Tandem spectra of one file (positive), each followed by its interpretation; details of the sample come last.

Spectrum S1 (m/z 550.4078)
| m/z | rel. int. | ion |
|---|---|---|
| 86.0968 | 5 |  |
| 95.0849 | 3 |  |
| 104.1073 | 13 |  |
| 124.9993 | 5 |  |
| 144.1020 | 6 | C7H14NO2+ |
| 184.0736 | 38 |  |
| 236.1490 | 100 | C10H22NO5+ |
| 237.1544 | 8 |  |
| 367.3214 | 4 |  |
| 550.4086 | 47 | C32H56NO6+ (precursor) |
Identity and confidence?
[M+H]+ of LDGTS 22:4, C32H55NO6 (rule-based lipid annotation). Elutes at 854 s.

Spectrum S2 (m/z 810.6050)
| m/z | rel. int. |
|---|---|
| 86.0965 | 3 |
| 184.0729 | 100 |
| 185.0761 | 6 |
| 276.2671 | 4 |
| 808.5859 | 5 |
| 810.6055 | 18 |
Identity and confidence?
C46H85NO8P+; most likely C46H84NO8P as [M+H]+. No structure assigned. Class: Glycerophospholipids. Elutes at 1317 s.

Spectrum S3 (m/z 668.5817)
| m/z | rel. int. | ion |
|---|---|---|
| 85.0286 | 77 | C4H5O2+ |
| 97.1010 | 7 | C7H13+ |
| 118.0859 | 20 |  |
| 144.1012 | 12 |  |
| 177.1630 | 7 | C13H21+ |
| 195.1743 | 10 | C13H23O+ |
| 236.1488 | 10 | C10H22NO5+ |
| 297.2055 | 15 | C17H29O4+ |
| 446.3490 | 7 | C24H48NO6+ |
| 668.5801 | 100 | C40H78NO6+ (precursor) |
Annotation?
Formula only (level 4): ion C40H78NO6+; adduct uncertain. Elutes at 1336 s.

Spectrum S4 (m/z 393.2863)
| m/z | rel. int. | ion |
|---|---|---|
| 209.1280 | 12 | C11H17N2O2+ loss of C10H20N2O |
| 218.1285 | 4 |  |
| 275.1766 | 4 |  |
| 292.2018 | 16 | C16H26N3O2+ loss of C5H11NO |
| 293.1852 | 11 | C16H25N2O3+ loss of C5H12N2 |
| 302.1861 | 18 | C19H26O3+• |
| 303.1896 | 3 |  |
| 376.2594 | 100 | C21H34N3O3+ loss of NH3 |
| 377.2630 | 22 |  |
What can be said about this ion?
Ion formula C21H37N4O3+; adduct and structure open. Class: Benzene and substituted derivatives. Elutes at 619 s.

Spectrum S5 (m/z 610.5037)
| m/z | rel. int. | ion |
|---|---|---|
| 81.0696 | 14 | C6H9+ |
| 83.0859 | 7 | C6H11+ |
| 85.0285 | 100 | C4H5O2+ |
| 95.0857 | 21 | C7H11+ |
| 109.1012 | 15 | C8H13+ |
| 151.1479 | 8 | C11H19+ |
| 165.1633 | 10 | C12H21+ |
| 193.1590 | 16 | C13H21O+ |
| 295.1906 | 21 | C17H27O4+ |
| 610.5028 | 90 | C36H68NO6+ (precursor) |
Best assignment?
The ion is best explained as C36H68NO6+. Elutes at 1192 s.

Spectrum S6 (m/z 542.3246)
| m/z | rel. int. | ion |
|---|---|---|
| 86.0595 | 6 | C4H8NO+ |
| 86.0963 | 10 | C5H12N+ |
| 104.1073 | 23 | C5H14NO+ |
| 124.9997 | 11 | C2H6O4P+ |
| 184.0726 | 100 |  |
| 185.0770 | 5 |  |
| 542.3239 | 33 | C28H49NO7P+ (precursor) |
Identity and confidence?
Lipid: LPC 20:5 (C28H48NO7P, [M+H]+). Double-bond position and branching are not determined. Elutes at 701 s.

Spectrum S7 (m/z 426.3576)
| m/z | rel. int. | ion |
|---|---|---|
| 85.0284 | 100 | C4H5O2+ |
| 144.1005 | 5 |  |
| 426.3559 | 93 | C25H48NO4+ (precursor) |
Best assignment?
Ion formula C25H48NO4+; adduct and structure open. Class: Fatty Acyls. Elutes at 888 s.

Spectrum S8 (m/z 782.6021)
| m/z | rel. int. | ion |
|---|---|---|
| 98.0962 | 3 |  |
| 104.1066 | 5 | C5H14NO+ |
| 184.0728 | 100 |  |
| 185.0757 | 5 |  |
| 196.0730 | 20 | C6H15NO4P+ |
| 779.6179 | 4 |  |
| 780.5928 | 7 |  |
| 782.5993 | 11 |  |
What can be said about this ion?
Tentative composition C45H85NO7P+. Elutes at 1387 s.

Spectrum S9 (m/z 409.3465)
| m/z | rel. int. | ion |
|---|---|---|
| 81.0697 | 36 | C6H9+ |
| 95.0854 | 33 | C7H11+ |
| 109.1011 | 37 | C8H13+ |
| 157.1002 | 41 | C12H13+ |
| 185.1316 | 30 | C14H17+ |
| 197.1315 | 35 | C15H17+ |
| 199.1471 | 30 | C15H19+ |
| 211.1479 | 40 | C16H19+ loss of C13H26O |
| 391.3341 | 34 | C29H43+ loss of H2O |
| 409.3451 | 100 | C29H45O+ (precursor) |
Which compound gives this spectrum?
Tentative composition C29H45O+. Class: Steroids and steroid derivatives. Elutes at 1068 s.

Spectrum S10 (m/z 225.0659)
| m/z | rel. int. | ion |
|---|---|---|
| 86.0963 | 4 |  |
| 179.0599 | 100 | C12H7N2+ loss of CH2O2 |
| 180.0634 | 16 |  |
| 207.0551 | 23 | C13H7N2O+ loss of H2O |
| 208.0585 | 5 |  |
Which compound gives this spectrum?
phenazine-1-carboxylic acid, O=C(O)c1cccc2nc3ccccc3nc12 or a close isomer (C13H8N2O2, [M+H]+). Class: Diazanaphthalenes. Elutes at 468 s.
Possible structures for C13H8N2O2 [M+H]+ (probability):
- phenazine-1-carboxylic acid, O=C(O)c1cccc2nc3ccccc3nc12 (48%)
- other (52%)

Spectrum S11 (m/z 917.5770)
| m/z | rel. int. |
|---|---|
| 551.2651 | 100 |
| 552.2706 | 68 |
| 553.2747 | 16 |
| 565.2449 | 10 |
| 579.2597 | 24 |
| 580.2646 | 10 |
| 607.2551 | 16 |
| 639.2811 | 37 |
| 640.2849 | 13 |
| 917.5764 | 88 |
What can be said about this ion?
No annotation. Elutes at 1340 s.

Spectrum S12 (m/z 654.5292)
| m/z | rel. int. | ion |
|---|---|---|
| 81.0699 | 8 | C6H9+ |
| 83.0853 | 7 | C6H11+ |
| 85.0285 | 62 | C4H5O2+ |
| 95.0858 | 23 | C7H11+ |
| 109.1009 | 9 | C8H13+ |
| 144.1018 | 12 | C7H14NO2+ |
| 145.0491 | 18 | C6H9O4+ |
| 151.1484 | 16 | C11H19+ |
| 169.1585 | 10 | C11H21O+ |
| 654.5284 | 100 | C38H72NO7+ (precursor) |
Identity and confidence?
Ion C38H72NO7+; neutral C38H71NO7, RDBE 4; structure open. Elutes at 1150 s.

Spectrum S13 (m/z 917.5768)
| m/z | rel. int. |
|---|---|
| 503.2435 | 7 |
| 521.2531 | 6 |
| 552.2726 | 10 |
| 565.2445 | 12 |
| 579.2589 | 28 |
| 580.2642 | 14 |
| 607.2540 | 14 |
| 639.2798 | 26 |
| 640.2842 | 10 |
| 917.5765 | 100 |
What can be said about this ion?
Not annotated. Elutes at 1249 s.

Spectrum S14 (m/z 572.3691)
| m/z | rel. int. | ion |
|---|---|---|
| 86.0967 | 15 | C5H12N+ |
| 88.0398 | 5 | C3H6NO2+ |
| 104.1067 | 35 | C5H14NO+ |
| 106.0500 | 6 | C3H8NO3+ |
| 124.9999 | 9 | C2H6O4P+ |
| 184.0726 | 100 |  |
| 185.0760 | 6 |  |
| 389.3047 | 9 | C25H41O3+ loss of C5H14NO4P |
| 572.3692 | 41 | C30H55NO7P+ (precursor) |
Annotation?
LPC 22:4, C30H54NO7P, [M+H]+; lysophosphatidylcholine by its class-specific fragments. Elutes at 793 s.

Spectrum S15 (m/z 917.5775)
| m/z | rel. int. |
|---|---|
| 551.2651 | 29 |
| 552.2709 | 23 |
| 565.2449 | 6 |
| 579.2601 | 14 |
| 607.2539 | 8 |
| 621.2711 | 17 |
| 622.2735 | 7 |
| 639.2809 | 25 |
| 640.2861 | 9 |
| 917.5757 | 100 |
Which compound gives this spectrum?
No annotation. Elutes at 1386 s.

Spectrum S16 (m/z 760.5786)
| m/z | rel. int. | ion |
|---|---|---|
| 86.0964 | 5 | C5H12N+ |
| 104.1073 | 10 | C5H14NO+ |
| 124.9991 | 3 |  |
| 184.0728 | 100 |  |
| 185.0761 | 4 |  |
| 758.5680 | 3 |  |
| 760.5786 | 23 | C42H83NO8P+ (precursor) |
What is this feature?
C42H83NO8P+; most likely C42H82NO8P as [M+H]+. No structure assigned. Class: Glycerophospholipids. Elutes at 1246 s.

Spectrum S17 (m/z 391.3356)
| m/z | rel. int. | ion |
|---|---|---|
| 81.0700 | 10 | C6H9+ |
| 93.0701 | 5 | C7H9+ |
| 95.0852 | 10 | C7H11+ |
| 107.0848 | 5 | C8H11+ |
| 109.1008 | 6 | C8H13+ |
| 142.0770 | 7 |  |
| 157.1009 | 79 | C12H13+ |
| 158.1041 | 7 |  |
| 159.1163 | 26 | C12H15+ |
| 391.3344 | 100 | C29H43+ (precursor) |
Which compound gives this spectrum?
Tentative composition C29H43+. This ion alone may not settle the call. Elutes at 1068 s.

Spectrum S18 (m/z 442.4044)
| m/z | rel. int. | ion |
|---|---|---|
| 81.0697 | 22 | C6H9+ |
| 93.0696 | 7 | C7H9+ |
| 95.0858 | 9 | C7H11+ |
| 105.0697 | 4 | C8H9+ |
| 107.0858 | 8 | C8H11+ |
| 109.1013 | 4 | C8H13+ |
| 135.1166 | 4 | C10H15+ |
| 161.1326 | 4 | C12H17+ |
| 175.1479 | 4 | C13H19+ |
| 442.4034 | 100 | C30H52NO+ (precursor) |
Identity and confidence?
Tentative composition C30H52NO+. Elutes at 1333 s.

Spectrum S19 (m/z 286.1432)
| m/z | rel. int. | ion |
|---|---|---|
| 112.0758 | 6 | C6H10NO+ from *C(=O)N1CCCCC1 |
| 115.0543 | 43 | C9H7+ loss of C8H13NO3 |
| 135.0444 | 43 | C8H7O2+ loss of C9H13NO |
| 143.0489 | 37 | C10H7O+ loss of C7H13NO2 |
| 159.0440 | 7 | C10H7O2+ loss of C7H13NO |
| 171.0434 | 26 | C11H7O2+ loss of C6H13NO |
| 173.0592 | 10 | C11H9O2+ from *C=CC=Cc1ccc2c(c1)OCO2 |
| 201.0548 | 100 | C12H9O3+ from *C(=O)C=CC=Cc1ccc2c(c1)OCO2 |
| 202.0580 | 7 |  |
| 286.1436 | 88 | C17H20NO3+ (precursor) |
Best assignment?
Piperine, C17H19NO3, [M+H]+, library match (level 2). SMILES O=C(C=CC=Cc1ccc2c(c1)OCO2)N1CCCCC1. Compound class: Alkaloids and derivatives. Elutes at 633 s.

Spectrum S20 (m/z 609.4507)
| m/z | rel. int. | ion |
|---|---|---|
| 81.0701 | 15 | C6H9+ |
| 93.0702 | 17 | C7H9+ |
| 95.0856 | 15 | C7H11+ |
| 121.1010 | 16 | C9H13+ |
| 133.1008 | 16 | C10H13+ |
| 159.1160 | 14 | C12H15+ |
| 161.1317 | 20 | C12H17+ |
| 259.2046 | 21 | C18H27O+ |
| 333.2417 | 40 | C21H33O3+ |
| 609.4481 | 100 | C39H61O5+ (precursor) |
Identity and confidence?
Tentative composition C39H61O5+. Elutes at 1034 s.

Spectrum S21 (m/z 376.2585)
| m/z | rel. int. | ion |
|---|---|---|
| 125.0705 | 4 | C6H9N2O+ |
| 208.1437 | 6 | C11H18N3O+ loss of C10H16O2 |
| 209.1277 | 18 | C11H17N2O2+ loss of C10H17NO |
| 218.1282 | 9 | C12H16N3O+ loss of C9H18O2 |
| 275.1745 | 11 | C16H23N2O2+ loss of C5H11NO |
| 292.2010 | 21 | C16H26N3O2+ loss of C5H8O |
| 293.1861 | 8 | C16H25N2O3+ loss of C5H9N |
| 302.1855 | 17 | C17H24N3O2+ loss of C4H10O |
| 303.1885 | 3 |  |
| 376.2582 | 100 | C21H34N3O3+ (precursor) |
What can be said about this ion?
Ion formula C21H34N3O3+; adduct and structure open. Class: Benzene and substituted derivatives. Elutes at 623 s.

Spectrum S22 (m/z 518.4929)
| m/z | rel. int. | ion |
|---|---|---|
| 93.0700 | 6 | C7H9+ |
| 94.0649 | 11 | C6H8N+ |
| 95.0854 | 5 | C7H11+ |
| 121.1019 | 4 | C9H13+ |
| 250.2531 | 8 | C17H32N+ |
| 262.2525 | 100 | C18H32N+ |
| 263.2565 | 17 |  |
| 280.2647 | 13 | C18H34NO+ |
| 500.4811 | 6 | C34H62NO+ loss of H2O |
| 518.4909 | 50 | C34H64NO2+ (precursor) |
Annotation?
Ion formula C34H64NO2+; adduct and structure open. Class: Sphingolipids. Elutes at 1281 s.

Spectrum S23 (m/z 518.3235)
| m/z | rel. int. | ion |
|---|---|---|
| 86.0960 | 19 | C5H12N+ |
| 104.1068 | 50 | C5H14NO+ |
| 124.9992 | 13 | C2H6O4P+ |
| 166.0616 | 4 |  |
| 184.0725 | 100 |  |
| 185.0771 | 4 |  |
| 518.3220 | 56 | C26H49NO7P+ (precursor) |
Identity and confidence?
Fragments are those of a lysophosphatidylcholine. Mass fits LPC 18:3, C26H48NO7P, as [M+H]+. Elutes at 710 s.

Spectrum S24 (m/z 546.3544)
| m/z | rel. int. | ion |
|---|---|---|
| 86.0965 | 15 | C5H12N+ |
| 104.1071 | 37 | C5H14NO+ |
| 124.9998 | 10 | C2H6O4P+ |
| 184.0732 | 100 |  |
| 185.0767 | 5 |  |
| 544.3399 | 16 |  |
| 546.3565 | 27 | C28H53NO7P+ (precursor) |
What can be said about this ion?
lysophosphatidylcholine; LPC 20:3; C28H52NO7P; [M+H]+. Elutes at 765 s.

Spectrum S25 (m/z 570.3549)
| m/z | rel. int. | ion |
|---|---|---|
| 86.0963 | 17 | C5H12N+ |
| 104.1073 | 51 | C5H14NO+ |
| 124.9996 | 9 | C2H6O4P+ |
| 166.0616 | 3 |  |
| 184.0731 | 100 |  |
| 185.0762 | 9 |  |
| 389.3047 | 12 | C25H41O3+ loss of C5H12NO4P |
| 568.3358 | 6 |  |
| 570.3538 | 51 | C30H53NO7P+ (precursor) |
Identity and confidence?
Lipid: LPC 22:5 (C30H52NO7P, [M+H]+). Elutes at 763 s.

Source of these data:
Source: Orbicella faveolata
Instrument: impact II
Preparation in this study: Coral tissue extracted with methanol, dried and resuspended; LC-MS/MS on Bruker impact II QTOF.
Health: healthy (SCTLD absent)
Material: coral tissue extract
Setting: ECA
Treatment: amoxicillin and epoxy
Time: Winter
Dataset: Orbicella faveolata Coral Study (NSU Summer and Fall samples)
